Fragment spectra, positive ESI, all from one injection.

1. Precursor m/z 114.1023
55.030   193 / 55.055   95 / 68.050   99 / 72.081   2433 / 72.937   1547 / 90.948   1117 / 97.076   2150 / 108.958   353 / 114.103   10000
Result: Ion C5H12N3+, likely [M+H]+ of C5H11N3; structure open. Confidence 0.93. Eluted at 3.1 min.
Peak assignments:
- m/z 55.030 C2H3N2+ (C3H9N lost)
- m/z 68.050 C4H6N+ (CH6N2 lost)
- m/z 72.081 C4H10N+ (CH2N2 lost)
- m/z 97.076 C5H9N2+ (NH3 lost)
- m/z 114.103 C5H12N3+ (precursor)

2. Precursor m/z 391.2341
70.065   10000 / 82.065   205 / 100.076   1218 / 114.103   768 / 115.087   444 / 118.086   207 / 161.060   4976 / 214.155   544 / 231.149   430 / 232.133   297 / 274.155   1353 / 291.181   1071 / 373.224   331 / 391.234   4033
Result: Ion C20H31N4O4+, likely [M+H]+ of C20H30N4O4; structure open. Confidence 0.90. Eluted at 3.2 min.
Peak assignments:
- m/z 70.065 C4H8N+
- m/z 100.076 C5H10NO+
- m/z 114.103 C5H12N3+
- m/z 115.087 C5H11N2O+
- m/z 161.060 C10H9O2+
- m/z 214.155 C10H20N3O2+ (C10H11NO2 lost)
- m/z 231.149 C14H19N2O+ (C6H12N2O3 lost)
- m/z 274.155 C15H20N3O2+ (C5H11NO2 lost)
- m/z 291.181 C15H23N4O2+ (C5H8O2 lost)
- m/z 391.234 C20H31N4O4+ (precursor)
Possible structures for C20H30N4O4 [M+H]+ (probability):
- COc1ccc(C=CC(=O)NCCCCNC(=N)NCC2OC2(C)CO)cc1 (in silico), p=15%
- not listed, p=85%

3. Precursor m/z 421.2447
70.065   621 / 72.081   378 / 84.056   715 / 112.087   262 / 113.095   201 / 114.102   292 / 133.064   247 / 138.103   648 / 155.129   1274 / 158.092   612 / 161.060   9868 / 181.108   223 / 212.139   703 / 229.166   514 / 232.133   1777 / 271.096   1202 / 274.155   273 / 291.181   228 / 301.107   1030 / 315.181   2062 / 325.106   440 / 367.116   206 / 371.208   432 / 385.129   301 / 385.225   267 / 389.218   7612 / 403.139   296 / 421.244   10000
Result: Ion C21H33N4O5+, likely [M+H]+ of C21H32N4O5; structure open. Confidence 0.94. Eluted at 3.2 min.
Peak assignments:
- m/z 70.065 C4H8N+
- m/z 84.056 C3H6N3+
- m/z 138.103 C7H12N3+
- m/z 155.129 C7H15N4+
- m/z 158.092 C6H12N3O2+
- m/z 161.060 C10H9O2+
- m/z 212.139 C10H18N3O2+
- m/z 229.166 C10H21N4O2+ (C11H12O3 lost)
- m/z 232.133 C14H18NO2+ (C7H15N3O3 lost)
- m/z 315.181 C17H23N4O2+ (C4H10O3 lost)
- m/z 371.208 C20H27N4O3+ (CH6O2 lost)
- m/z 389.218 C20H29N4O4+ (CH4O lost)
- m/z 421.244 C21H33N4O5+ (precursor)

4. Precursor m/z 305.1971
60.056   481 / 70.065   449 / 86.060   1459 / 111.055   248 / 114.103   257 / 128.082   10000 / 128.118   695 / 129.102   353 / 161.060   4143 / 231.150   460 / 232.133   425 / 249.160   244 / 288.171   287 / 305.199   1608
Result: Ion formula probably C16H25N4O2+. Confidence 0.77. Eluted at 3.2 min.
Peak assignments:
- m/z 70.065 C4H8N+
- m/z 86.060 C4H8NO+
- m/z 128.082 C5H10N3O+ (C11H15NO lost)
- m/z 128.118 C6H14N3+ (C10H11NO2 lost)
- m/z 161.060 C10H9O2+ (C6H16N4 lost)
- m/z 231.150 C14H19N2O+ (C2H6N2O lost)
- m/z 232.133 C14H18NO2+ (C2H7N3 lost)
- m/z 305.199 C16H25N4O2+ (precursor)

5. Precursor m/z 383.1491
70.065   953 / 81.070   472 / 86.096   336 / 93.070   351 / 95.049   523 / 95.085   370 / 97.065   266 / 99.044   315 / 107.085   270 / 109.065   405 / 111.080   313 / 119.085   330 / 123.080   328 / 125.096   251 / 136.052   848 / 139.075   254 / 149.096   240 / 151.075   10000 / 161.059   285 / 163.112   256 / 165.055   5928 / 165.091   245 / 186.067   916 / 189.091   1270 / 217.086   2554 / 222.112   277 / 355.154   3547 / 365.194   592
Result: Composition C22H23O6+; not identified further. Confidence 0.99. Eluted at 3.2 min.
Peak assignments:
- m/z 81.070 C6H9+
- m/z 95.049 C6H7O+
- m/z 109.065 C7H9O+
- m/z 151.075 C9H11O2+
- m/z 165.055 C9H9O3+
- m/z 189.091 C12H13O2+ (C10H10O4 lost)
- m/z 217.086 C13H13O3+ (C9H10O3 lost)
- m/z 355.154 C21H23O5+ (CO lost)

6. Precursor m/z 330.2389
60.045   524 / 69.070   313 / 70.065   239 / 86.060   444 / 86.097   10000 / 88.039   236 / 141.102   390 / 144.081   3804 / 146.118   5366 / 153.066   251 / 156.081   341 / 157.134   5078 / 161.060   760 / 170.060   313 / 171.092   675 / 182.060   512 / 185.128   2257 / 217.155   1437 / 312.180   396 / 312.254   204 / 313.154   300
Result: Ion C16H32N3O4+, likely [M+H]+ of C16H31N3O4; structure open. Likely class: Polypeptides. Confidence 0.92. Eluted at 3.3 min.
Peak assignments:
- m/z 60.045 C2H6NO+
- m/z 86.060 C4H8NO+
- m/z 86.097 C5H12N+
- m/z 144.081 C10H10N+ (C6H22N2O4 lost)
- m/z 146.118 C7H16NO2+ (C9H16N2O2 lost)
- m/z 157.134 C8H17N2O+ (C8H15NO3 lost)
- m/z 161.060 C10H9O2+ (C6H23N3O2 lost)
- m/z 171.092 C11H11N2+ (C5H21NO4 lost)
- m/z 185.128 C9H17N2O2+ (C7H15NO2 lost)
- m/z 217.155 C10H21N2O3+ (C6H11NO lost)

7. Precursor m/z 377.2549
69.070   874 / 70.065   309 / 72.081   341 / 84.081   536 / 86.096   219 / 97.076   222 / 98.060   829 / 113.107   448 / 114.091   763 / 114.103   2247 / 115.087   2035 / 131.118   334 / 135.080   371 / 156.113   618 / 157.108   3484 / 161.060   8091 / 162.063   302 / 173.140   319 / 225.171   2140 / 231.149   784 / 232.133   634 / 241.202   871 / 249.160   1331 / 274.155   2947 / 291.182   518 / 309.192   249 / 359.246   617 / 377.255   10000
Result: Ion formula probably C20H33N4O3+. This ion alone may not settle the call. Confidence 0.63. Eluted at 3.3 min.
Peak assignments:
- m/z 69.070 C5H9+
- m/z 72.081 C4H10N+
- m/z 84.081 C5H10N+
- m/z 98.060 C5H8NO+
- m/z 113.107 C6H13N2+
- m/z 114.091 C6H12NO+
- m/z 114.103 C5H12N3+
- m/z 115.087 C5H11N2O+
- m/z 131.118 C6H15N2O+
- m/z 135.080 C9H11O+
- m/z 156.113 C7H14N3O+
- m/z 157.108 C6H13N4O+
- m/z 161.060 C10H9O2+
- m/z 225.171 C11H21N4O+ (C9H12O2 lost)
- m/z 231.149 C14H19N2O+ (C6H14N2O2 lost)
- m/z 232.133 C14H18NO2+ (C6H15N3O lost)
- m/z 241.202 C12H25N4O+ (C8H8O2 lost)
- m/z 249.160 C14H21N2O2+ (C6H12N2O lost)
- m/z 274.155 C15H20N3O2+ (C5H13NO lost)
- m/z 291.182 C15H23N4O2+ (C5H10O lost)
- m/z 377.255 C20H33N4O3+ (precursor)

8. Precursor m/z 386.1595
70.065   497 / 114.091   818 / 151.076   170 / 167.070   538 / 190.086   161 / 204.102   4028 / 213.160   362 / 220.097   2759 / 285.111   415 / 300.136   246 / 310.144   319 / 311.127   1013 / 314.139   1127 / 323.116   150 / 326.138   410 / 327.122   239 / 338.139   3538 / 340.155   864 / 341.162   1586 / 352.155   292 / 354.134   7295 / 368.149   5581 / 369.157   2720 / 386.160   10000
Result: Composition C21H24NO6+; not identified further. Confidence 0.99. Eluted at 3.3 min.
Peak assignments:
- m/z 70.065 C4H8N+
- m/z 114.091 C6H12NO+
- m/z 167.070 C9H11O3+
- m/z 204.102 C12H14NO2+ (C9H10O4 lost)
- m/z 220.097 C12H14NO3+ (C9H10O3 lost)
- m/z 310.144 C19H20NO3+ (C2H4O3 lost)
- m/z 311.127 C19H19O4+ (C2H5NO2 lost)
- m/z 314.139 C18H20NO4+ (C3H4O2 lost)
- m/z 326.138 C19H20NO4+ (C2H4O2 lost)
- m/z 338.139 C20H20NO4+ (CH4O2 lost)
- m/z 340.155 C20H22NO4+ (CH2O2 lost)
- m/z 341.162 C20H23NO4+•
- m/z 354.134 C20H20NO5+ (CH4O lost)
- m/z 368.149 C21H22NO5+ (H2O lost)
- m/z 369.157 C21H23NO5+•
- m/z 386.160 C21H24NO6+ (precursor)

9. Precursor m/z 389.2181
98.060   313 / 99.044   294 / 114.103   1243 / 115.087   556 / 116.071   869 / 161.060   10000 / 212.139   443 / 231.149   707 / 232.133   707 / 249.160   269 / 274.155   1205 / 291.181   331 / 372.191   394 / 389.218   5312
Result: Ion C20H29N4O4+, likely [M+H]+ of C20H28N4O4; structure open. Likely class: Cinnamic acids and derivatives. Confidence 0.84. Eluted at 3.4 min.
Peak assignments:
- m/z 114.103 C5H12N3+
- m/z 115.087 C5H11N2O+
- m/z 116.071 C5H10NO2+
- m/z 161.060 C10H9O2+
- m/z 212.139 C10H18N3O2+ (C10H11NO2 lost)
- m/z 231.149 C14H19N2O+ (C6H10N2O3 lost)
- m/z 232.133 C14H18NO2+ (C6H11N3O2 lost)
- m/z 274.155 C15H20N3O2+ (C5H9NO2 lost)
- m/z 389.218 C20H29N4O4+ (precursor)

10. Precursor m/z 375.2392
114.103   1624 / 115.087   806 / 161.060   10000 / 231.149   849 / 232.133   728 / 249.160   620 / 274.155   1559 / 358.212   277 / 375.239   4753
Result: Ion C20H31N4O3+, likely [M+H]+ of C20H30N4O3; structure open. Likely class: Cinnamic acids and derivatives. Confidence 0.92. Eluted at 3.4 min.
Peak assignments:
- m/z 114.103 C5H12N3+
- m/z 115.087 C5H11N2O+
- m/z 161.060 C10H9O2+
- m/z 231.149 C14H19N2O+ (C6H12N2O2 lost)
- m/z 232.133 C14H18NO2+ (C6H13N3O lost)
- m/z 249.160 C14H21N2O2+ (C6H10N2O lost)
- m/z 274.155 C15H20N3O2+ (C5H11NO lost)
- m/z 375.239 C20H31N4O3+ (precursor)
Possible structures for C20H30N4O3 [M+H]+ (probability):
- COc1ccc(C=CC(=O)NCCCCNC(=N)NCC2OC2(C)C)cc1 (in silico), p=12%
- COc1ccc(C=CC(=O)NCCCCNC(=N)NCC=C(C)CO)cc1 (in silico), p=3%
- not listed, p=85%

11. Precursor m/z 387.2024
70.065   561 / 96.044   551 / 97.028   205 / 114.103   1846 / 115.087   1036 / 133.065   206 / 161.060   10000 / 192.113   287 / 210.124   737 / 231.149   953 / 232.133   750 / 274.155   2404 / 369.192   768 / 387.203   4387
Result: Best formula C20H26N4O4 as [M+H]+; not identified further. Eluted at 3.5 min.
Peak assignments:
- m/z 70.065 C4H8N+
- m/z 96.044 C5H6NO+
- m/z 114.103 C5H12N3+
- m/z 115.087 C5H11N2O+
- m/z 161.060 C10H9O2+
- m/z 210.124 C10H16N3O2+ (C10H11NO2 lost)
- m/z 231.149 C14H19N2O+ (C6H8N2O3 lost)
- m/z 232.133 C14H18NO2+ (C6H9N3O2 lost)
- m/z 274.155 C15H20N3O2+ (C5H7NO2 lost)
- m/z 369.192 C20H25N4O3+ (H2O lost)
- m/z 387.203 C20H27N4O4+ (precursor)

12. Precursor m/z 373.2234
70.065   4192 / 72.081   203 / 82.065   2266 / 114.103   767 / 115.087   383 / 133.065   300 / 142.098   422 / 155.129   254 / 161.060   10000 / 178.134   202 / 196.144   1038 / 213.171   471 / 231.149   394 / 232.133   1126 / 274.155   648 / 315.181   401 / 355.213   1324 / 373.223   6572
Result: Ion C20H29N4O3+, likely [M+H]+ of C20H28N4O3; structure open. Confidence 0.70. Eluted at 3.5 min.
Peak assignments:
- m/z 70.065 C4H8N+
- m/z 82.065 C5H8N+
- m/z 114.103 C5H12N3+
- m/z 142.098 C6H12N3O+
- m/z 161.060 C10H9O2+
- m/z 196.144 C10H18N3O+ (C10H11NO2 lost)
- m/z 213.171 C10H21N4O+ (C10H8O2 lost)
- m/z 232.133 C14H18NO2+ (C6H11N3O lost)
- m/z 274.155 C15H20N3O2+ (C5H9NO lost)
- m/z 315.181 C17H23N4O2+ (C3H6O lost)
- m/z 355.213 C20H27N4O2+ (H2O lost)
- m/z 373.223 C20H29N4O3+ (precursor)

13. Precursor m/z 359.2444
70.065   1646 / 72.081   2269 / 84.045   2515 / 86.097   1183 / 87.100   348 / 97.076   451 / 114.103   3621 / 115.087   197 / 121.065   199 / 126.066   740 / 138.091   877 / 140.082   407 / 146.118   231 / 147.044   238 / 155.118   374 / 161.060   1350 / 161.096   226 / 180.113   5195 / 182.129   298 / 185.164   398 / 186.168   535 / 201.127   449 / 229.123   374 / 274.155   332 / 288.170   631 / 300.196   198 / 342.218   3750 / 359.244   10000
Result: Ion formula probably C20H31N4O2+. Confidence 0.70. Eluted at 3.5 min.
Peak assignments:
- m/z 70.065 C4H8N+
- m/z 72.081 C4H10N+
- m/z 84.045 C4H6NO+
- m/z 86.097 C5H12N+
- m/z 97.076 C5H9N2+
- m/z 114.103 C5H12N3+
- m/z 126.066 C5H8N3O+
- m/z 138.091 C8H12NO+
- m/z 140.082 C6H10N3O+
- m/z 146.118 C7H16NO2+
- m/z 147.044 C9H7O2+
- m/z 155.118 C8H15N2O+
- m/z 161.060 C10H9O2+ (C10H22N4 lost)
- m/z 161.096 C11H13O+ (C9H18N4O lost)
- m/z 180.113 C9H14N3O+ (C11H17NO lost)
- m/z 182.129 C9H16N3O+ (C11H15NO lost)
- m/z 185.164 C10H21N2O+ (C10H10N2O lost)
- m/z 201.127 C14H17O+ (C6H14N4O lost)
- m/z 229.123 C15H17O2+ (C5H14N4 lost)
- m/z 274.155 C15H20N3O2+ (C5H11N lost)
- m/z 288.170 C16H22N3O2+ (C4H9N lost)
- m/z 342.218 C20H28N3O2+ (NH3 lost)
- m/z 359.244 C20H31N4O2+ (precursor)

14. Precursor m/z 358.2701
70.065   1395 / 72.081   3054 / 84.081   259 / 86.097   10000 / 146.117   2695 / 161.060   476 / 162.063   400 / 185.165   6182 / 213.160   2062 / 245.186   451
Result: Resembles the [M+H]+ spectrum of H-Leu-Ile-OH (CCC(C)C(NC(=O)C(N)CC(C)C)C(=O)O, m/z 245.1860); the precursor differs by +C6H11NO. 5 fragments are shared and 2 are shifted. Formula C18H35N3O4, [M+H]+. Treat the relationship as a lead only. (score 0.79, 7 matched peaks). Eluted at 3.5 min.
Peak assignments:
- m/z 70.065 C4H8N+
- m/z 72.081 C4H10N+
- m/z 84.081 C5H10N+
- m/z 86.097 C5H12N+
- m/z 146.117 C7H16NO2+
- m/z 185.165 C10H21N2O+ (C8H15NO3 lost)
- m/z 245.186 C12H25N2O3+ (C6H11NO lost)

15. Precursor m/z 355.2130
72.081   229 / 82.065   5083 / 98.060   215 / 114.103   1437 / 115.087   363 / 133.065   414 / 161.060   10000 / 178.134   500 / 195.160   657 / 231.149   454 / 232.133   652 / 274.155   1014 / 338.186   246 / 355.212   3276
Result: Ion C20H27N4O2+, likely [M+H]+ of C20H26N4O2; structure open. Likely class: Cinnamic acids and derivatives. Confidence 0.85. Eluted at 3.5 min.
Peak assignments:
- m/z 82.065 C5H8N+
- m/z 114.103 C5H12N3+
- m/z 133.065 C9H9O+
- m/z 161.060 C10H9O2+ (C10H18N4 lost)
- m/z 178.134 C10H16N3+ (C10H11NO2 lost)
- m/z 195.160 C10H19N4+ (C10H8O2 lost)
- m/z 231.149 C14H19N2O+ (C6H8N2O lost)
- m/z 232.133 C14H18NO2+ (C6H9N3 lost)
- m/z 274.155 C15H20N3O2+ (C5H7N lost)
- m/z 355.212 C20H27N4O2+ (precursor)

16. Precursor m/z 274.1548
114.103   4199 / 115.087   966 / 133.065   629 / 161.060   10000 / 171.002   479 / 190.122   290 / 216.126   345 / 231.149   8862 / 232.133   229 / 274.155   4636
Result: Formula C15H19N3O2 ([M+H]+), rings plus double bonds: 8. No structure assigned. Eluted at 3.5 min.
Peak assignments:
- m/z 114.103 C5H12N3+ (C10H8O2 lost)
- m/z 115.087 C5H11N2O+ (C10H9NO lost)
- m/z 133.065 C9H9O+ (C6H11N3O lost)
- m/z 161.060 C10H9O2+ (C5H11N3 lost)
- m/z 231.149 C14H19N2O+ (HNCO lost)
- m/z 274.155 C15H20N3O2+ (precursor)

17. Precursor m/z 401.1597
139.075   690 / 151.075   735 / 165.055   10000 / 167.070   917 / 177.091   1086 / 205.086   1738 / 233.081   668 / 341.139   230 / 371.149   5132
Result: Composition C22H25O7+; not identified further. Confidence 1.00. Eluted at 3.6 min.
Peak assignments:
- m/z 139.075 C8H11O2+
- m/z 151.075 C9H11O2+
- m/z 165.055 C9H9O3+
- m/z 167.070 C9H11O3+
- m/z 177.091 C11H13O2+
- m/z 205.086 C12H13O3+ (C10H12O4 lost)
- m/z 233.081 C13H13O4+ (C9H12O3 lost)
- m/z 371.149 C21H23O6+ (CH2O lost)

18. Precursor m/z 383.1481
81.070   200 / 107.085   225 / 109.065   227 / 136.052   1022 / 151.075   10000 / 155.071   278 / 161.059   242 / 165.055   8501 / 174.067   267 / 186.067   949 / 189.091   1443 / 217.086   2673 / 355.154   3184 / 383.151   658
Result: Composition C22H23O6+; not identified further. Confidence 0.99. Eluted at 3.7 min.
Peak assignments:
- m/z 136.052 C8H8O2+•
- m/z 151.075 C9H11O2+
- m/z 165.055 C9H9O3+
- m/z 189.091 C12H13O2+ (C10H10O4 lost)
- m/z 217.086 C13H13O3+ (C9H10O3 lost)
- m/z 355.154 C21H23O5+ (CO lost)
- m/z 383.151 C22H23O6+ (precursor)

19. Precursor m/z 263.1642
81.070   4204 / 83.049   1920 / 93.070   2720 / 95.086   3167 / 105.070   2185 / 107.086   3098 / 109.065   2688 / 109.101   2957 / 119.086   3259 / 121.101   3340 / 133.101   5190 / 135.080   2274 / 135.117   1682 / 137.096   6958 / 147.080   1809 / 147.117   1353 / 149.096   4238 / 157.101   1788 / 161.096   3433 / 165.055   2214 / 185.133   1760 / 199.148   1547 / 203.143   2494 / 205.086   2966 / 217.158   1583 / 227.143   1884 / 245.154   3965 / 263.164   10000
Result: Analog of Isopetasol (CC(C)=C1CC2(C)C(=CC1=O)CCC(O)C2C); mass difference +27.9949, +CO. 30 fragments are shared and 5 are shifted. That gives C16H22O3 ([M+H]+). The scaffold is a hypothesis. Eluted at 3.7 min.
Peak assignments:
- m/z 81.070 C6H9+ (C10H14O3 lost)
- m/z 83.049 C5H7O+ (C11H16O2 lost)
- m/z 93.070 C7H9+ (C9H14O3 lost)
- m/z 95.086 C7H11+ (C9H12O3 lost)
- m/z 105.070 C8H9+ (C8H14O3 lost)
- m/z 107.086 C8H11+ (C8H12O3 lost)
- m/z 109.065 C7H9O+ (C9H14O2 lost)
- m/z 109.101 C8H13+ (C8H10O3 lost)
- m/z 119.086 C9H11+ (C7H12O3 lost)
- m/z 135.080 C9H11O+ (C7H12O2 lost)
- m/z 137.096 C9H13O+ (C7H10O2 lost)
- m/z 147.080 C10H11O+ (C6H12O2 lost)
- m/z 147.117 C11H15+ (C5H8O3 lost)
- m/z 149.096 C10H13O+ (C6H10O2 lost)
- m/z 157.101 C12H13+ (C4H10O3 lost)
- m/z 161.096 C11H13O+ (C5H10O2 lost)
- m/z 199.148 C15H19+ (CH2O2 + H2O lost)
- m/z 203.143 C14H19O+ (C2H4O2 lost)
- m/z 217.158 C15H21O+ (CH2O2 lost)
- m/z 227.143 C16H19O+ (2 H2O lost)
- m/z 245.154 C16H21O2+ (H2O lost)
- m/z 263.164 C16H23O3+ (precursor)

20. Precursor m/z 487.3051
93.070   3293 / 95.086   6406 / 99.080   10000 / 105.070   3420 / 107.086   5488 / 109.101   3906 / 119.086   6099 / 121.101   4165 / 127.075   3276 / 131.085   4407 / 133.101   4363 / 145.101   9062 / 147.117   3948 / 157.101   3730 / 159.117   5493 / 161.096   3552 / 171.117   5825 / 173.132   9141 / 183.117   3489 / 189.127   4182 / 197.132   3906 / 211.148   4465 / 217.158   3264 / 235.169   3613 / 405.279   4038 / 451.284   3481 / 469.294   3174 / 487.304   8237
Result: Ion formula probably C29H43O6+. Confidence 0.74. Eluted at 3.8 min.
Peak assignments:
- m/z 93.070 C7H9+
- m/z 95.086 C7H11+
- m/z 99.080 C6H11O+
- m/z 105.070 C8H9+
- m/z 107.086 C8H11+
- m/z 109.101 C8H13+
- m/z 119.086 C9H11+
- m/z 127.075 C7H11O2+
- m/z 131.085 C10H11+
- m/z 145.101 C11H13+
- m/z 147.117 C11H15+
- m/z 157.101 C12H13+
- m/z 159.117 C12H15+
- m/z 161.096 C11H13O+
- m/z 171.117 C13H15+
- m/z 173.132 C13H17+
- m/z 183.117 C14H15+
- m/z 189.127 C13H17O+
- m/z 197.132 C15H17+
- m/z 211.148 C16H19+
- m/z 217.158 C15H21O+
- m/z 235.169 C15H23O2+
- m/z 405.279 C28H37O2+ (CH6O4 lost)
- m/z 451.284 C29H39O4+ (2 H2O lost)
- m/z 469.294 C29H41O5+ (H2O lost)
- m/z 487.304 C29H43O6+ (precursor)

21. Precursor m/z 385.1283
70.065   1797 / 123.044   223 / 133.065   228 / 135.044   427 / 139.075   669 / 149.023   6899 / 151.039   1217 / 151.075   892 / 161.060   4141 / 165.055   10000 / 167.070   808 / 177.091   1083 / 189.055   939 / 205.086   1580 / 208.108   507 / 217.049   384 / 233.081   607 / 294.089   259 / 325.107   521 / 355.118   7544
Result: Best formula C21H20O7 as [M+H]+; not identified further. Eluted at 3.8 min.
Peak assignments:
- m/z 135.044 C8H7O2+
- m/z 139.075 C8H11O2+
- m/z 149.023 C8H5O3+
- m/z 151.039 C8H7O3+
- m/z 151.075 C9H11O2+
- m/z 161.060 C10H9O2+
- m/z 165.055 C9H9O3+
- m/z 167.070 C9H11O3+
- m/z 177.091 C11H13O2+
- m/z 189.055 C11H9O3+ (C10H12O4 lost)
- m/z 205.086 C12H13O3+ (C9H8O4 lost)
- m/z 233.081 C13H13O4+ (C8H8O3 lost)
- m/z 325.107 C19H17O5+ (C2H4O2 lost)
- m/z 355.118 C20H19O6+ (CH2O lost)

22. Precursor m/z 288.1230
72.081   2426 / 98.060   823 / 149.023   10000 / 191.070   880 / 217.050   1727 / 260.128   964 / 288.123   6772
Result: Composition C16H18NO4+; not identified further. Confidence 1.00. Eluted at 3.8 min.
Peak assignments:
- m/z 72.081 C4H10N+
- m/z 98.060 C5H8NO+ (C11H10O3 lost)
- m/z 149.023 C8H5O3+ (C8H13NO lost)
- m/z 191.070 C11H11O3+ (C5H7NO lost)
- m/z 217.050 C12H9O4+ (C4H9N lost)
- m/z 260.128 C15H18NO3+ (CO lost)
- m/z 288.123 C16H18NO4+ (precursor)

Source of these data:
Source given for the study: environmental samples
Acquired on: Q Exactive
Sample: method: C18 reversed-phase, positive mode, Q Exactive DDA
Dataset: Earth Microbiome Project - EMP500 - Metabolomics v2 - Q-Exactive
